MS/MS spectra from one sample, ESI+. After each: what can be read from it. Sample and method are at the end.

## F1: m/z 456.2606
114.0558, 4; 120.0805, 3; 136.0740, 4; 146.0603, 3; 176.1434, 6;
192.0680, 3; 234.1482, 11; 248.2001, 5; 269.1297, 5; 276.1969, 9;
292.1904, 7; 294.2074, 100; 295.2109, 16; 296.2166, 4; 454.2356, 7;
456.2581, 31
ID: Unassigned. Elutes at 2.4 min.

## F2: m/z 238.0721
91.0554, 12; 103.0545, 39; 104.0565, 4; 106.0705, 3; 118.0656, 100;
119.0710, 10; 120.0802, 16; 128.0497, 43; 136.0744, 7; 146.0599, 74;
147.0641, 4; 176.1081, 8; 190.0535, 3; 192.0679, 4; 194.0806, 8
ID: Ion C11H12NO5+, likely [M+H]+ of C11H11NO5; structure open. Estimated probability 0.98. Elutes at 2.4 min.
Ranked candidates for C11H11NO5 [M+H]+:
- N-(carboxycarbonyl)-phenylalanine, O=C(O)C(=O)NC(Cc1ccccc1)C(=O)O (49%)
- something else (51%)
Annotated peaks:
- 91.0554 C7H7+
- 103.0545 C8H7+
- 118.0656 C8H8N+
- 128.0497 C9H6N+
- 146.0599 C9H8NO+ (C2H4O4 lost)

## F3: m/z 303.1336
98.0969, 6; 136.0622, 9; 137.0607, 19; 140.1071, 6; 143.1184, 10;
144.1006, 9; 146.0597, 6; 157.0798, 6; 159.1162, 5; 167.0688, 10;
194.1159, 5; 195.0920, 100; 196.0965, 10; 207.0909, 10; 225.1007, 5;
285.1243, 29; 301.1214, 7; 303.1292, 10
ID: Ion formula probably C16H19N2O4+. Estimated probability 0.53. Elutes at 2.6 min.
Annotated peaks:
- 98.0969 C6H12N+
- 137.0607 C8H9O2+
- 140.1071 C8H14NO+
- 146.0597 C9H8NO+
- 195.0920 C13H11N2+
- 285.1243 C16H17N2O3+ (H2O lost)

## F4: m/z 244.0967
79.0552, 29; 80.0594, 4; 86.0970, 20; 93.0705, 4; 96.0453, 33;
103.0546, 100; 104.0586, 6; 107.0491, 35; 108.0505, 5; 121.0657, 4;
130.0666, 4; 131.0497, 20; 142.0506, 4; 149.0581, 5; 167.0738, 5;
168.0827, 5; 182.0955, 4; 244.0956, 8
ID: Ion C14H14NO3+, likely [M+H]+ of C14H13NO3; structure open. Estimated probability 0.72. Elutes at 2.6 min.
Ranked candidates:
- 3-phenyl-2-pyridin-2-yloxypropanoic acid, O=C(O)C(Cc1ccccc1)Oc1ccccn1 as [M+H]+ (15%)
- 2-(2-formylpyrrol-1-yl)-3-phenylpropanoic acid, O=Cc1cccn1C(Cc1ccccc1)C(=O)O as [M+H]+ (6%)
- 2-(3-hydroxypyridin-1-ium-1-yl)-3-phenylpropanoate, O=C(O)C(Cc1ccccc1)[n+]1cccc(O)c1 as [M]+ (4%)
- 3-(4-oxo-1-pyridinyl)-2-phenylpropanoic acid, O=C(O)C(Cn1ccc(=O)cc1)c1ccccc1 as [M+H]+ (4%)
- something else (71%)
Annotated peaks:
- 79.0552 C6H7+
- 93.0705 C7H9+
- 96.0453 C5H6NO+
- 103.0546 C8H7+
- 107.0491 C7H7O+
- 121.0657 C8H9O+
- 130.0666 C9H8N+
- 131.0497 C9H7O+
- 142.0506 C6H8NO3+
- 244.0956 C14H14NO3+ precursor

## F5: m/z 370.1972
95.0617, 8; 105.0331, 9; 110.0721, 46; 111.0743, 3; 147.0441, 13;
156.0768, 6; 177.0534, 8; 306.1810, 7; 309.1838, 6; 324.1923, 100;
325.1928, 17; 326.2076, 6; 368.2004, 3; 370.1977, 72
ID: Ion C17H28N3O6+, likely [M+H]+ of C17H27N3O6; structure open. Estimated probability 0.84. Elutes at 2.6 min.
Ranked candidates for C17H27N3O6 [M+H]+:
- O=C(O)CCCCCCCCC(O)C(=O)NC(Cc1cnc[nH]1)C(=O)O (in silico) (9%)
- O=C(O)CCCCCCCC(O)CC(=O)NC(Cc1cnc[nH]1)C(=O)O (in silico) (5%)
- something else (86%)
Annotated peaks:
- 95.0617 C5H7N2+
- 105.0331 C7H5O+
- 110.0721 C5H8N3+
- 147.0441 C9H7O2+
- 156.0768 C6H10N3O2+
- 306.1810 C16H24N3O3+ (CH2O2 + H2O lost)
- 309.1838 C16H25N2O4+ (CH3NO2 lost)
- 324.1923 C16H26N3O4+ (CH2O2 lost)
- 326.2076 C16H28N3O4+ (CO2 lost)
- 370.1977 C17H28N3O6+ precursor

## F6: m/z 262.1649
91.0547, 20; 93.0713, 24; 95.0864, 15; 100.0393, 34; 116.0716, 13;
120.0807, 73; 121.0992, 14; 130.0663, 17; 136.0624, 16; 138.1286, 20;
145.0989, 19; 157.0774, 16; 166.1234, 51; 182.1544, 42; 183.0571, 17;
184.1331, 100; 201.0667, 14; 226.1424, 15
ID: Ion C12H24NO5+, likely [M+H]+ of C12H23NO5; structure open. Estimated probability 0.92. Elutes at 2.7 min.
Annotated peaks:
- 91.0547 C7H7+
- 93.0713 C7H9+
- 95.0864 C7H11+
- 100.0393 C4H6NO2+
- 116.0716 C5H10NO2+
- 120.0807 C8H10N+
- 130.0663 C9H8N+
- 138.1286 C9H16N+
- 166.1234 C10H16NO+ (C2H8O4 lost)
- 182.1544 C11H20NO+ (CH4O4 lost)
- 184.1331 C10H18NO2+ (C2H6O3 lost)

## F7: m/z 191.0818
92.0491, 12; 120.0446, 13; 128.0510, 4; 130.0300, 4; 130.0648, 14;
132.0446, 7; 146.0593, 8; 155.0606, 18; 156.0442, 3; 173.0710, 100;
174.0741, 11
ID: Level 3: C10H10N2O2 | [M+H]+ | 2-[(1S)-1-hydroxyethyl]-1H-quinazolin-4-one or isomer | c12ccccc1c(=O)nc(C(C)O)[nH]2. Elutes at 2.7 min.
Annotated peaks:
- 92.0491 C6H6N+ (C4H5NO2 lost)
- 120.0446 C7H6NO+ (C3H5NO lost)
- 128.0510 C9H6N+ (CH5NO2 lost)
- 130.0648 C9H8N+ (CH3NO2 lost)
- 132.0446 C8H6NO+ (C2H5NO lost)
- 155.0606 C10H7N2+ (2 H2O lost)
- 156.0442 C10H6NO+ (H2O + NH3 lost)
- 173.0710 C10H9N2O+ (H2O lost)

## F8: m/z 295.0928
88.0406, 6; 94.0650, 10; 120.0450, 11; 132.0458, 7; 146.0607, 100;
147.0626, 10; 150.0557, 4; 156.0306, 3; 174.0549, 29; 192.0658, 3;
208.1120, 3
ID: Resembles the [M+H]+ spectrum of a known compound (CC(=O)NC(CC(=O)c1ccccc1N)C(=O)O, m/z 251.1026); the precursor differs by +CO2. That gives C13H14N2O6 ([M+H]+). Treat the relationship as a lead only. Elutes at 2.7 min.
Annotated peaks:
- 88.0406 C3H6NO2+
- 94.0650 C6H8N+
- 120.0450 C7H6NO+
- 132.0458 C8H6NO+
- 146.0607 C9H8NO+
- 150.0557 C8H8NO2+
- 174.0549 C10H8NO2+
- 192.0658 C10H10NO3+

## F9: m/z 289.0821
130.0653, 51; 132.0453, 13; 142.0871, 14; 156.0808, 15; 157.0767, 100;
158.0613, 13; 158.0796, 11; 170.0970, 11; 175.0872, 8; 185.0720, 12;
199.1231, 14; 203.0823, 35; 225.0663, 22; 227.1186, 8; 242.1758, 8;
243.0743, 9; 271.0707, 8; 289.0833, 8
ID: Ion C14H13N2O5+, likely [M+H]+ of C14H12N2O5; structure open. Estimated probability 0.82. Elutes at 2.8 min.
Annotated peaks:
- 130.0653 C9H8N+
- 132.0453 C8H6NO+
- 156.0808 C11H10N+
- 157.0767 C10H9N2+
- 158.0613 C10H8NO+
- 170.0970 C12H12N+
- 175.0872 C10H11N2O+
- 185.0720 C11H9N2O+
- 203.0823 C11H11N2O2+ (C3H2O3 lost)
- 225.0663 C13H9N2O2+ (CH2O2 + H2O lost)
- 271.0707 C14H11N2O4+ (H2O lost)
- 289.0833 C14H13N2O5+ precursor

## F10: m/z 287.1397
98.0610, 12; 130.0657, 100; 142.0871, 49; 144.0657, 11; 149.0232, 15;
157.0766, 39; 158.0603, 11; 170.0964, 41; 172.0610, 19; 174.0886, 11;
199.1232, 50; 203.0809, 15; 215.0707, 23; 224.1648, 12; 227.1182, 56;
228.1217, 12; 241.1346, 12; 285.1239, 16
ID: Ion C16H19N2O3+, likely [M+H]+ of C16H18N2O3; structure open. Estimated probability 0.82. Elutes at 2.8 min.
Annotated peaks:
- 98.0610 C5H8NO+
- 130.0657 C9H8N+
- 142.0871 C7H12NO2+
- 144.0657 C6H10NO3+
- 149.0232 C8H5O3+
- 157.0766 C10H9N2+
- 158.0603 C10H8NO+
- 170.0964 C12H12N+
- 199.1232 C13H15N2+ (C3H4O3 lost)
- 215.0707 C13H11O3+ (C3H8N2 lost)
- 227.1182 C14H15N2O+ (C2H4O2 lost)
- 241.1346 C15H17N2O+ (CH2O2 lost)

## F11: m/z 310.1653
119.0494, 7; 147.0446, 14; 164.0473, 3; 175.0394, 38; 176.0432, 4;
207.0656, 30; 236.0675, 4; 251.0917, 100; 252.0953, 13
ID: Level 2: Sinapine | C16H24NO5 | [M]+ | COc1cc(C=CC(=O)OCC[N+](C)(C)C)cc(OC)c1O. Elutes at 2.9 min.
Annotated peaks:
- 119.0494 C8H7O+
- 147.0446 C9H7O2+ coumaroyl acylium
- 207.0656 C11H11O4+ (piece *C(=O)C=Cc1cc(OC)c(O)c(OC)c1)
- 251.0917 C13H15O5+ (piece *CCOC(=O)C=Cc1cc(OC)c(O)c(OC)c1)

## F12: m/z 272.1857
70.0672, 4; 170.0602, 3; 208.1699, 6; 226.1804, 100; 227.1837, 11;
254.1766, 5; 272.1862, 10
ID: Ion C14H26NO4+, likely [M+H]+ of C14H25NO4; structure open. Class: Carboxylic acids and derivatives. Estimated probability 0.92. Elutes at 2.9 min.
Annotated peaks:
- 208.1699 C13H22NO+ (CH2O2 + H2O lost)
- 226.1804 C13H24NO2+ (CH2O2 lost)
- 254.1766 C14H24NO3+ (H2O lost)
- 272.1862 C14H26NO4+ precursor

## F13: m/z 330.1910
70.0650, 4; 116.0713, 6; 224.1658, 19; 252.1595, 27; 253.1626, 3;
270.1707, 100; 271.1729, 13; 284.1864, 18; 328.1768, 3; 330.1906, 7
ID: Ion C16H28NO6+, likely [M+H]+ of C16H27NO6; structure open. Class: Carboxylic acids and derivatives. Estimated probability 0.92. Elutes at 3.0 min.
Annotated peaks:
- 116.0713 C5H10NO2+
- 224.1658 C13H22NO2+
- 252.1595 C14H22NO3+ (C2H6O3 lost)
- 270.1707 C14H24NO4+ (C2H4O2 lost)
- 284.1864 C15H26NO4+ (CH2O2 lost)
- 330.1906 C16H28NO6+ precursor

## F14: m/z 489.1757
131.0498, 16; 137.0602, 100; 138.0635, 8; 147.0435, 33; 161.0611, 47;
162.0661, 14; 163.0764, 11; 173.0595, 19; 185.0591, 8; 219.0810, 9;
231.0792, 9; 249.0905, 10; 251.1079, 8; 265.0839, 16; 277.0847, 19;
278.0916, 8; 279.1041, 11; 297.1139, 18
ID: The ion is C25H29O10+. Estimated probability 0.99. Elutes at 3.1 min.
Annotated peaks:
- 131.0498 C9H7O+
- 137.0602 C8H9O2+
- 161.0611 C10H9O2+
- 163.0764 C10H11O2+
- 173.0595 C11H9O2+
- 219.0810 C16H11O+
- 249.0905 C17H13O2+
- 251.1079 C17H15O2+
- 279.1041 C18H15O3+
- 297.1139 C18H17O4+

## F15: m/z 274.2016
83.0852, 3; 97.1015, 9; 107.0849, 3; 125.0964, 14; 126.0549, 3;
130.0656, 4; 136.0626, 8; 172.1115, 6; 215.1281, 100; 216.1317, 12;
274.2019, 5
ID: Ion C14H28NO4+, likely [M]+ of C14H28NO4; structure open. Estimated probability 0.93. Elutes at 3.1 min.
Ranked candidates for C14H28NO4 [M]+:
- 2-(8-carboxyoctanoyloxy)ethyl-trimethylazanium, C[N+](C)(C)CCOC(=O)CCCCCCCC(=O)O (in silico) (21%)
- something else (79%)
Annotated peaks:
- 97.1015 C7H13+
- 125.0964 C8H13O+
- 130.0656 C9H8N+
- 215.1281 C11H19O4+ (C3H9N lost)
- 274.2019 C14H28NO4+ precursor

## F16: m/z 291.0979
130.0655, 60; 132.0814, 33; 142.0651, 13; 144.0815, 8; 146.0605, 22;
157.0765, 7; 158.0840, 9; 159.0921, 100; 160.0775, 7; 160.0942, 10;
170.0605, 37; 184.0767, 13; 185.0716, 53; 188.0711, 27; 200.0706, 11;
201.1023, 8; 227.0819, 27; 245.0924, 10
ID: The ion is C14H15N2O5+. Estimated probability 1.00. Elutes at 3.2 min.
Annotated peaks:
- 130.0655 C9H8N+
- 132.0814 C9H10N+
- 142.0651 C10H8N+
- 144.0815 C10H10N+
- 146.0605 C9H8NO+
- 157.0765 C10H9N2+
- 159.0921 C10H11N2+
- 170.0605 C11H8NO+
- 184.0767 C12H10NO+
- 185.0716 C11H9N2O+
- 188.0711 C11H10NO2+
- 200.0706 C12H10NO2+ (C2H5NO3 lost)
- 201.1023 C12H13N2O+ (C2H2O4 lost)
- 227.0819 C13H11N2O2+ (CH2O2 + H2O lost)
- 245.0924 C13H13N2O3+ (CH2O2 lost)

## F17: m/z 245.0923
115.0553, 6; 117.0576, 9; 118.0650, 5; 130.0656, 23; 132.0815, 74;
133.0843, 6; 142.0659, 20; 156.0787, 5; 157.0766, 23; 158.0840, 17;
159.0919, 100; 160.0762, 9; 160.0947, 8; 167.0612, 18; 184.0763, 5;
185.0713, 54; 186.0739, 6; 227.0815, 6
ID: The ion is C13H13N2O3+. Estimated probability 0.99. Elutes at 3.2 min.
Annotated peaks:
- 115.0553 C9H7+
- 118.0650 C8H8N+
- 130.0656 C9H8N+
- 132.0815 C9H10N+
- 142.0659 C10H8N+
- 157.0766 C10H9N2+ (C3H4O3 lost)
- 158.0840 C10H10N2+•
- 159.0919 C10H11N2+ (C3H2O3 lost)
- 160.0762 C10H10NO+ (C3H3NO2 lost)
- 167.0612 C11H7N2+ (C2H6O3 lost)
- 184.0763 C12H10NO+ (CH3NO2 lost)
- 185.0713 C11H9N2O+ (C2H4O2 lost)
- 227.0815 C13H11N2O2+ (H2O lost)

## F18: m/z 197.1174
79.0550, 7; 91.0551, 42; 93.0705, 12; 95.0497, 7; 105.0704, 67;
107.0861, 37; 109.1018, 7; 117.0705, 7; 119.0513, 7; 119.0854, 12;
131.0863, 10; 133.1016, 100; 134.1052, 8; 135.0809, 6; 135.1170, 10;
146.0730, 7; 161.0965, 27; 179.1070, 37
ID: Level 2: Loliolide | C11H16O3 | [M+H]+ | CC1(C)CC(O)CC2(C)OC(=O)C=C12 Isomers are not excluded. Elutes at 3.3 min.
Annotated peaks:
- 79.0550 C6H7+
- 91.0551 C7H7+
- 93.0705 C7H9+
- 95.0497 C6H7O+
- 105.0704 C8H9+ (C3H8O3 lost)
- 107.0861 C8H11+ (C3H6O3 lost)
- 109.1018 C8H13+ (C3H4O3 lost)
- 117.0705 C9H9+ (C2H8O3 lost)
- 119.0854 C9H11+ (C2H6O3 lost)
- 131.0863 C10H11+ (CH6O3 lost)
- 133.1016 C10H13+ (CH2O2 + H2O lost)
- 135.0809 C9H11O+ (C2H6O2 lost)
- 135.1170 C10H15+ (CH2O3 lost)
- 161.0965 C11H13O+ (2 H2O lost)
- 179.1070 C11H15O2+ (H2O lost)

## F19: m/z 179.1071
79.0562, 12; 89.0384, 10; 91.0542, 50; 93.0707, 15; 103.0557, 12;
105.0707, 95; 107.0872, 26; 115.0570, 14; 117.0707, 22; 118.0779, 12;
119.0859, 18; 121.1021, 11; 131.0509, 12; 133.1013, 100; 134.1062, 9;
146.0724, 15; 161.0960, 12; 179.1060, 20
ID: The ion is C11H15O2+. Estimated probability 1.00. Possibly an in-source product of F18. Elutes at 3.3 min.
Annotated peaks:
- 89.0384 C7H5+ (C4H10O2 lost)
- 91.0542 C7H7+ (C4H8O2 lost)
- 93.0707 C7H9+ (C4H6O2 lost)
- 103.0557 C8H7+ (C3H8O2 lost)
- 105.0707 C8H9+ (C3H6O2 lost)
- 117.0707 C9H9+ (C2H6O2 lost)
- 118.0779 C9H10+•
- 119.0859 C9H11+ (C2H4O2 lost)
- 121.1021 C9H13+ (C2H2O2 lost)
- 133.1013 C10H13+ (CH2O2 lost)
- 146.0724 C10H10O+•
- 161.0960 C11H13O+ (H2O lost)
- 179.1060 C11H15O2+ precursor

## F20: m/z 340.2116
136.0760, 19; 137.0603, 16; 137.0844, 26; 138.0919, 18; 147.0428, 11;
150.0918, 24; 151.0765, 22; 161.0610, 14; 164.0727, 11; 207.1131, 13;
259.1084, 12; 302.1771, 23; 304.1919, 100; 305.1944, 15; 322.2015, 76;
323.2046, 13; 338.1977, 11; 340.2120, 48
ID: Ion formula probably C18H30NO5+. Estimated probability 0.81. Elutes at 3.4 min.
Annotated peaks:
- 136.0760 C8H10NO+
- 137.0603 C8H9O2+
- 137.0844 C8H11NO+•
- 138.0919 C8H12NO+
- 150.0918 C9H12NO+
- 151.0765 C9H11O2+
- 161.0610 C10H9O2+
- 304.1919 C18H26NO3+ (2 H2O lost)
- 322.2015 C18H28NO4+ (H2O lost)
- 340.2120 C18H30NO5+ precursor

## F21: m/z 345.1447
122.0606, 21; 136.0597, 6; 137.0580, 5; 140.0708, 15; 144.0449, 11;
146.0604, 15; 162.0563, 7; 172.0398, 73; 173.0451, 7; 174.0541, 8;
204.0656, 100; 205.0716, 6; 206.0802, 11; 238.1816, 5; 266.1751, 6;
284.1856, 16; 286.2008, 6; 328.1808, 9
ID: No confident match or formula. Elutes at 3.4 min.

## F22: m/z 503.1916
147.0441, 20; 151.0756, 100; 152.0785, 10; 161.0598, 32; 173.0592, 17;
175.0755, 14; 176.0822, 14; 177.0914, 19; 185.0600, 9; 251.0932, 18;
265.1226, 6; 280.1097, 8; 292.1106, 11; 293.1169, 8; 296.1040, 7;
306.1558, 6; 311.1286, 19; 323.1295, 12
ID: The ion is C26H31O10+. Estimated probability 0.91. Elutes at 3.4 min.
Annotated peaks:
- 147.0441 C9H7O2+
- 151.0756 C9H11O2+
- 161.0598 C10H9O2+
- 175.0755 C11H11O2+
- 177.0914 C11H13O2+
- 185.0600 C12H9O2+
- 251.0932 C13H15O5+
- 265.1226 C18H17O2+
- 292.1106 C19H16O3+•
- 293.1169 C19H17O3+
- 311.1286 C19H19O4+
- 323.1295 C20H19O4+

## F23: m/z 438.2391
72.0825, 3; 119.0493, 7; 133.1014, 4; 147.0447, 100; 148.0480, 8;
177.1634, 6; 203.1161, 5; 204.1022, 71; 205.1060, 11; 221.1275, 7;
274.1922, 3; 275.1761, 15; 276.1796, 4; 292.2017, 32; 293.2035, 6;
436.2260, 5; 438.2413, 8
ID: Level 3: C25H31N3O4 | [M+H]+ | Dicoumaroyl Spermidine or isomer | C(CNCCCCNC(=O)C=Cc1ccc(O)cc1)CNC(=O)C=Cc1ccc(O)cc1. Elutes at 3.4 min.
Annotated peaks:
- 119.0493 C8H7O+
- 147.0447 C9H7O2+
- 204.1022 C12H14NO2+
- 274.1922 C16H24N3O+
- 275.1761 C16H23N2O2+
- 292.2017 C16H26N3O2+
- 438.2413 C25H32N3O4+ precursor

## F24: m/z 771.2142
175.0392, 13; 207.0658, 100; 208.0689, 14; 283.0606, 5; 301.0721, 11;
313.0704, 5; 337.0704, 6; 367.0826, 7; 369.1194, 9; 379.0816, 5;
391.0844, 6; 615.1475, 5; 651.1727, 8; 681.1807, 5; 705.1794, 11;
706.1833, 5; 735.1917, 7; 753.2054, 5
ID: The ion is C37H39O18+. Estimated probability 1.00. Elutes at 3.5 min.
Annotated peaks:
- 175.0392 C10H7O3+
- 207.0658 C11H11O4+
- 283.0606 C16H11O5+
- 301.0721 C16H13O6+
- 313.0704 C17H13O6+
- 337.0704 C19H13O6+
- 367.0826 C20H15O7+
- 369.1194 C17H21O9+
- 379.0816 C21H15O7+
- 391.0844 C22H15O7+
- 651.1727 C33H31O14+
- 681.1807 C34H33O15+ (C3H6O3 lost)
- 735.1917 C37H35O16+ (2 H2O lost)
- 753.2054 C37H37O17+ (H2O lost)

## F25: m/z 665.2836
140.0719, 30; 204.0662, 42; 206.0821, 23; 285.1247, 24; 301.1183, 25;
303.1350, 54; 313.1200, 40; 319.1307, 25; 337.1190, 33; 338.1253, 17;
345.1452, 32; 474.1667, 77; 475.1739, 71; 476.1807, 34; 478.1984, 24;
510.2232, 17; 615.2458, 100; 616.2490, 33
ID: Ion C34H41N4O10+, likely [M+H]+ of C34H40N4O10; structure open. Estimated probability 0.90. Elutes at 3.6 min.
Annotated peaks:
- 140.0719 C7H10NO2+
- 204.0662 C11H10NO3+
- 206.0821 C11H12NO3+
- 285.1247 C16H17N2O3+
- 301.1183 C16H17N2O4+
- 303.1350 C16H19N2O4+
- 313.1200 C17H17N2O4+
- 319.1307 C16H19N2O5+
- 337.1190 C19H17N2O4+
- 338.1253 C16H20NO7+
- 345.1452 C18H21N2O5+
- 474.1667 C26H24N3O6+
- 475.1739 C23H27N2O9+
- 478.1984 C26H28N3O6+
- 615.2458 C33H35N4O8+ (CH6O2 lost)

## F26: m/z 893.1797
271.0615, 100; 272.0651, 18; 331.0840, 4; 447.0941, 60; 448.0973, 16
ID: The ion is C42H37O22+. Estimated probability 0.99. Elutes at 3.7 min.
Annotated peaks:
- 271.0615 C15H11O5+
- 447.0941 C21H19O11+

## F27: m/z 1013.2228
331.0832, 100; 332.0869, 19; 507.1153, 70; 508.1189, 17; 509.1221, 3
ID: The ion is C46H45O26+. Estimated probability 0.96. Elutes at 3.7 min.
Annotated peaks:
- 331.0832 C17H15O7+
- 507.1153 C23H23O13+

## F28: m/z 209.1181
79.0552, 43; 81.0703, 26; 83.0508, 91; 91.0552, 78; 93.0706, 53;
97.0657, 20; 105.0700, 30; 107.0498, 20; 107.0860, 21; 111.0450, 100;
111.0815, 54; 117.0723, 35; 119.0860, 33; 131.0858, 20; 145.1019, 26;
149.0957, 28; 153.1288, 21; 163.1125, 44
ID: The ion is C12H17O3+. Estimated probability 1.00. Elutes at 3.8 min.
Annotated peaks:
- 79.0552 C6H7+
- 81.0703 C6H9+
- 91.0552 C7H7+
- 93.0706 C7H9+
- 97.0657 C6H9O+
- 105.0700 C8H9+
- 107.0498 C7H7O+
- 107.0860 C8H11+
- 111.0450 C6H7O2+ (C6H10O lost)
- 111.0815 C7H11O+ (C5H6O2 lost)
- 119.0860 C9H11+ (C3H6O3 lost)
- 131.0858 C10H11+ (C2H6O3 lost)
- 145.1019 C11H13+ (CH2O2 + H2O lost)
- 149.0957 C10H13O+ (C2H4O2 lost)
- 153.1288 C10H17O+ (C2O2 lost)
- 163.1125 C11H15O+ (CH2O2 lost)

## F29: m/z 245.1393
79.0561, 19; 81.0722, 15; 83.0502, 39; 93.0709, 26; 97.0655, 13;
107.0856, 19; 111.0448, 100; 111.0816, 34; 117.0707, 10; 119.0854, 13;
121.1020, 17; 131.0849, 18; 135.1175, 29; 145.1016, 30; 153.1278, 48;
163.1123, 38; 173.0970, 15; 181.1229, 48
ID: Ion C12H21O5+, likely [M+H]+ of C12H20O5; structure open. Estimated probability 0.93. Elutes at 3.9 min.
Ranked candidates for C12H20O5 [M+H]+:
- 4-Oxododecanedioic acid, O=C(O)CCCCCCCC(=O)CCC(=O)O (18%)
- something else (82%)
Annotated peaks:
- 83.0502 C5H7O+
- 93.0709 C7H9+
- 97.0655 C6H9O+
- 107.0856 C8H11+
- 111.0448 C6H7O2+
- 111.0816 C7H11O+
- 117.0707 C9H9+
- 119.0854 C9H11+
- 121.1020 C9H13+
- 135.1175 C10H15+
- 145.1016 C11H13+
- 153.1278 C10H17O+ (C2H4O4 lost)
- 163.1123 C11H15O+ (CH6O4 lost)
- 173.0970 C12H13O+ (H8O4 lost)
- 181.1229 C11H17O2+ (CH2O2 + H2O lost)

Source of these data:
Source given for the study: Rhinoceros
Instrument: maXis
Preparation in this study: Serum extracted with methanol; C18 reversed-phase UHPLC on Bruker maXis Q-TOF, positive mode LC-MS/MS.
Data set: SD Zoo - Rhino serum - 2020
